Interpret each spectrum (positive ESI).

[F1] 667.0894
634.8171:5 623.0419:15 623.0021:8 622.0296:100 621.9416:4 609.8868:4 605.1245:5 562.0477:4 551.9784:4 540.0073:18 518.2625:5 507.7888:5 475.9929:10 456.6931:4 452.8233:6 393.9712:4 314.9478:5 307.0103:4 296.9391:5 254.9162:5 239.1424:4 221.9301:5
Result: No confident match or formula. Retention time: 2.2 min.

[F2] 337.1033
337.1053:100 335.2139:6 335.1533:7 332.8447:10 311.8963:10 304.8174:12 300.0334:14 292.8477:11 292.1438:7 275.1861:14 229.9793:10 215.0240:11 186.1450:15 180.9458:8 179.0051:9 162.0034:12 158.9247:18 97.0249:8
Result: Not annotated. Retention time: 1.3 min.

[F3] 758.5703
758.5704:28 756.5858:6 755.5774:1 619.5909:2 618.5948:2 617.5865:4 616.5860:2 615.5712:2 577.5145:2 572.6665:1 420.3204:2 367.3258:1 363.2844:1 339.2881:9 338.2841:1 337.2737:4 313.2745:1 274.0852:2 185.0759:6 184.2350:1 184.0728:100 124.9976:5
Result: phosphatidylcholine; PC 34:2; C42H80NO8P; [M+H]+. Sum composition; the individual chains are not resolved. Retention time: 10.0 min.
Peaks: 339.2881 = C21H39O3+; 617.5865 = C41H77O3+; 758.5704 = C42H81NO8P+ precursor

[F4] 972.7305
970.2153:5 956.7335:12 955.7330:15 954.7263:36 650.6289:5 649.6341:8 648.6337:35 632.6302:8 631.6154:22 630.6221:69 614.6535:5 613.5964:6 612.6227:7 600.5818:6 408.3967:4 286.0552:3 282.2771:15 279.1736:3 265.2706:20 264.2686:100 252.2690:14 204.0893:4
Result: Likely formula C54H101NO13 ([M+H]+, ion C54H102NO13+). Retention time: 9.1 min.
Peaks: 252.2690 = C17H34N+; 264.2686 = C18H34N+; 282.2771 = C18H36NO+; 612.6227 = C39H82NO3+; 614.6535 = C43H84N+; 630.6221 = C42H80NO2+; 632.6302 = C42H82NO2+; 954.7263 = C54H100NO12+ loss of H2O

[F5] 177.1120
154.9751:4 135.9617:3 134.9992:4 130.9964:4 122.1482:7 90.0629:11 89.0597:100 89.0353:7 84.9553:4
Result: Ion formula C8H17O4+; adduct and structure open. Retention time: 1.3 min.
Peaks: 89.0597 = C4H9O2+ loss of C4H8O2

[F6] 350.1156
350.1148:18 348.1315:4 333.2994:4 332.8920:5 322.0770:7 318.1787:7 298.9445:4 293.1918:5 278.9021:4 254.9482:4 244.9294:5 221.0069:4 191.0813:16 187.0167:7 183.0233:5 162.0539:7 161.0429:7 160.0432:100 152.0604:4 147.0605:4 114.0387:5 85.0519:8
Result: Likely formula C16H19N3O4S ([M+H]+, ion C16H20N3O4S+). Retention time: 2.4 min.
Possible structures for C16H19N3O4S [M+H]+ (probability): Ampicillin, CC1(C)SC2C(NC(=O)C(N)c3ccccc3)C(=O)N2C1C(=O)O (30%); CC1(C)SC(C2NC(=O)C(c3ccccc3)NC2=O)NC1C(=O)O (13%); something else (57%)
Peaks: 160.0432 = C6H10NO2S+; 162.0539 = C9H8NO2+; 191.0813 = C10H11N2O2+; 350.1148 = C16H20N3O4S+ precursor

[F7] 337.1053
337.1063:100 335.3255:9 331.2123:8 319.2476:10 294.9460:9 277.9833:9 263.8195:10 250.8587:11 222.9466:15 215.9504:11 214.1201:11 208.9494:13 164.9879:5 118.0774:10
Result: No annotation. Retention time: 2.4 min.

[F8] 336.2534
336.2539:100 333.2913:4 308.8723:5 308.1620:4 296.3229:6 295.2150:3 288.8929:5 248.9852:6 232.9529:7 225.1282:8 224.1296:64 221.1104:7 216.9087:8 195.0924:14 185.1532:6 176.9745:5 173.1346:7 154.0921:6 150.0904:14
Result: Ion formula C20H34NO3+; adduct and structure open. Retention time: 9.3 min.
Peaks: 150.0904 = C9H12NO+; 185.1532 = C11H21O2+; 224.1296 = C12H18NO3+; 336.2539 = C20H34NO3+ precursor

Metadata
Organism or sample type: Homo sapiens
Mass spectrometer: maXis
Sample: blank or medium control
Sample metadata: clinical group: cystic fibrosis; extract: ethyl acetate and methanol; method: Bruker maXis Impact II, C18 reversed-phase LC-MS/MS; material: sputum
Data set: Longitudinal CF Sputum Samples
